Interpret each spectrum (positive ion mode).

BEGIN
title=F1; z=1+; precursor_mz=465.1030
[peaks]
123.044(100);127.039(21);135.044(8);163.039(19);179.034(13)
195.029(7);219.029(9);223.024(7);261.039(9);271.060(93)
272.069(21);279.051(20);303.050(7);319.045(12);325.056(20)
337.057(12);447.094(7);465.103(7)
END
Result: Fragment formulas: 271.060 C15H11O5+, 123.044 C7H7O2+. The ion is C21H21O12+. Estimated probability 1.00.

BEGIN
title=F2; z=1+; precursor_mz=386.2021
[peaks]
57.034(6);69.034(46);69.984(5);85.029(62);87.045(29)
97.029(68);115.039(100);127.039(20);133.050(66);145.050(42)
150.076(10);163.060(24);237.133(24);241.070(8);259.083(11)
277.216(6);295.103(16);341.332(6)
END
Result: Peaks explained: 145.050 C6H9O4+, 133.050 C5H9O4+, 115.039 C5H7O3+, 97.029 C5H5O2+, 85.029 C4H5O2+, 69.034 C4H5O+. Likely formula C15H28O10 ([M+NH4]+, ion C15H32NO10+). Estimated probability 0.96.
Chance of each structure for C15H28O10 [M+NH4]+: CCCCOC1OC(COC2OCC(O)C(O)C2O)C(O)C(O)C1O (in silico): 7% | CCC(C)OC1OC(COC2OCC(O)C(O)C2O)C(O)C(O)C1O (in silico): 5% | CC(C)COC1OC(COC2OCC(O)C(O)C2O)C(O)C(O)C1O (in silico): 4% | something else: 84%

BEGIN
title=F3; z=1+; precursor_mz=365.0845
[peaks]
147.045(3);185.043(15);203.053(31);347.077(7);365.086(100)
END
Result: Fragment formulas: 203.053 C6H12NaO6+, 185.043 C6H10NaO5+, 147.045 C9H7O2+. Likely formula C15H18O9 ([M+Na]+, ion C15H18NaO9+). Estimated probability 0.97.

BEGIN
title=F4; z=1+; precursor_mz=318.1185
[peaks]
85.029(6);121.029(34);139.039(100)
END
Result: Peaks explained: 139.039 C7H7O3+, 121.029 C7H5O2+. The ion is C13H20NO8+. Estimated probability 1.00.

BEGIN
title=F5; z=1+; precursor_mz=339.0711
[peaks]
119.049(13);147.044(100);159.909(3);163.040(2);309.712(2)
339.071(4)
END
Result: Assigned ions: 147.044 C9H7O2+, 119.049 C8H7O+. Likely formula C15H14O9 ([M+H]+, ion C15H15O9+). Estimated probability 0.89.
Chance of each structure: 2-O-acetyl-trans-coutaric acid, CC(=O)OC(C(=O)O)C(OC(=O)C=Cc1ccc(O)cc1)C(=O)O as [M+H]+: 8% | Coumaroyl + C6H9O8, O=C(C=Cc1ccc(O)cc1)OC(C(=O)O)C(O)C(O)C(O)C(=O)O as [M+H-H2O]+: 4% | something else: 88%

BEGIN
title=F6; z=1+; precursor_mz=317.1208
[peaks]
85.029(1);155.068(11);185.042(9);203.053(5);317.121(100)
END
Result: Fragments: 203.053 C6H12NaO6+, 185.042 C6H10NaO5+, 155.068 C6H12NaO3+. Likely formula C12H22O8 ([M+Na]+, ion C12H22NaO8+). Estimated probability 0.99.

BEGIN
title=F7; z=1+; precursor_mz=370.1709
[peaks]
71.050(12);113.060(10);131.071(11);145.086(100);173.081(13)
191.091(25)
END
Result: Fragments: 191.091 C8H15O5+, 173.081 C8H13O4+, 145.086 C7H13O3+. Likely formula C14H24O10 ([M+NH4]+, ion C14H28NO10+). Estimated probability 0.97.

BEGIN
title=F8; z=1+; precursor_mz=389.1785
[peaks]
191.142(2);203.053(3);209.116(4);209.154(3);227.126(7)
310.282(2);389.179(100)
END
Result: Fragment formulas: 227.126 C10H20NaO4+, 209.154 C13H21O2+, 209.116 C10H18NaO3+, 203.053 C6H12NaO6+. Likely formula C16H30O9 ([M+Na]+, ion C16H30NaO9+). Estimated probability 0.95.

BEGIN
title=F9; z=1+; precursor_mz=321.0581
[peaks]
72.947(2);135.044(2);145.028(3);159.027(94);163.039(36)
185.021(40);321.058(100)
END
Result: Peaks explained: 185.021 C9H6NaO3+, 159.027 C4H8NaO5+. Likely formula C13H14O8 ([M+Na]+, ion C13H14NaO8+). Estimated probability 1.00.
Chance of each structure for C13H14O8 [M+Na]+: O=C(C=Cc1ccc(O)c(O)c1)OC(C(=O)O)C(O)CO: 11% | O=C(C=Cc1ccc(O)c(O)c1)OCC(O)C(O)C(=O)O: 8% | something else: 81%

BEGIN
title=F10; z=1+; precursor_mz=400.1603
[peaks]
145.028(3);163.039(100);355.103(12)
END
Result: Peaks explained: 355.103 C16H19O9+, 163.039 C9H7O3+. The ion is C18H26NO9+. Estimated probability 0.94.

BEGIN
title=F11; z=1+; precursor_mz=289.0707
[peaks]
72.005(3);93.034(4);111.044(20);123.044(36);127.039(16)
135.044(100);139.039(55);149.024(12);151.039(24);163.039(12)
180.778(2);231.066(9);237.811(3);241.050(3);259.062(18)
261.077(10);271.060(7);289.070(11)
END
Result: Peaks explained: 139.039 C7H7O3+, 135.044 C8H7O2+, 123.044 C7H7O2+. The ion is C15H13O6+. Estimated probability 1.00.

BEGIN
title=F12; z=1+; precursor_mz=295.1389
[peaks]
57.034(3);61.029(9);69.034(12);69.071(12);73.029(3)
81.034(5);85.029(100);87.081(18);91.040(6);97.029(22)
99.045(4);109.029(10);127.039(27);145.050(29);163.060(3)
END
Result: Peaks explained: 145.050 C6H9O4+, 127.039 C6H7O3+, 97.029 C5H5O2+, 85.029 C4H5O2+. Likely formula C12H22O8 ([M+H]+, ion C12H23O8+). Estimated probability 0.99.

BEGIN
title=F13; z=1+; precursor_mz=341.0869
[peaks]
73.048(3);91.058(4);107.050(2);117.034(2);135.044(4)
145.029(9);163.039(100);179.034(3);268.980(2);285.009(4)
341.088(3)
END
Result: Likely formula C15H16O9 ([M+H]+, ion C15H17O9+). Estimated probability 0.87.

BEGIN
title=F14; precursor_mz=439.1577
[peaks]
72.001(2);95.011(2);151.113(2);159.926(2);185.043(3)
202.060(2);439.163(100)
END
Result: No confident match or formula.

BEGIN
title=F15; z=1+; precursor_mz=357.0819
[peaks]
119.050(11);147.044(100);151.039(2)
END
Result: The ion is C15H17O10+. Another ion of the same compound would help confirm this. Estimated probability 0.93.

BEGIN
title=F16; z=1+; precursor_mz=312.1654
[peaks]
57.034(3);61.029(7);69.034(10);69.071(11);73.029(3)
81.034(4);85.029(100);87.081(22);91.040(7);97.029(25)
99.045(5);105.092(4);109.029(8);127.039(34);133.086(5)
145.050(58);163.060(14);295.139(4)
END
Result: Fragments: 145.050 C6H9O4+, 85.029 C4H5O2+. Likely formula C12H22O8 ([M+NH4]+, ion C12H26NO8+). Estimated probability 0.99.

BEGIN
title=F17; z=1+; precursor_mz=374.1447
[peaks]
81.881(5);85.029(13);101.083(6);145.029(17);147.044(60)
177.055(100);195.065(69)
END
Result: Fragment formulas: 195.065 C10H11O4+, 177.055 C10H9O3+, 147.044 C9H7O2+, 145.029 C9H5O2+. Likely formula C16H20O9 ([M+NH4]+, ion C16H24NO9+). Likely class: Organooxygen compounds. Estimated probability 0.98.
Chance of each structure for C16H20O9 [M+NH4]+: COc1cc(C=CC(=O)O)ccc1OC1OC(CO)C(O)C(O)C1O: 45% | Feruloyl Hexoside, COc1cc(C=CC(=O)OC2OC(CO)C(O)C(O)C2O)ccc1O: 12% | COc1ccc(C=CC(=O)O)cc1OC1OC(CO)C(O)C(O)C1O: 4% | something else: 39%

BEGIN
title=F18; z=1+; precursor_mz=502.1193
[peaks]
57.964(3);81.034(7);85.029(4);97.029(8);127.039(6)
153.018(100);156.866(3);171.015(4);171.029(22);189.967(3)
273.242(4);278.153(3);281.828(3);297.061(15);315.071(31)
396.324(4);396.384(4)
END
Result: Main product ions: 315.071 C13H15O9+, 153.018 C7H5O4+. [M+NH4]+, C20H20O14, O=C(OCC1OC(OC(=O)c2cc(O)c(O)c(O)c2)C(O)C(O)C1O)c1cc(O)c(O)c(O)c1, [3,4,5-trihydroxy-6-(3,4,5-trihydroxybenzoyl)oxyoxan-2-yl]methyl 3,4,5-trihydroxybenzoate [level 2] No standard was run, so an isomer is possible. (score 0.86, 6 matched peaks).

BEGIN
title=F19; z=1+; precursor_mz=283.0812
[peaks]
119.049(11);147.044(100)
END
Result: The ion is C13H15O7+. Estimated probability 0.96.

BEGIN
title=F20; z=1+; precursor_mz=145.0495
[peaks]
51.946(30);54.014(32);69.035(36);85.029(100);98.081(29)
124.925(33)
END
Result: Main product ions: 85.029 C4H5O2+, 69.035 C4H5O+. The ion is C6H9O4+. Estimated probability 0.93.
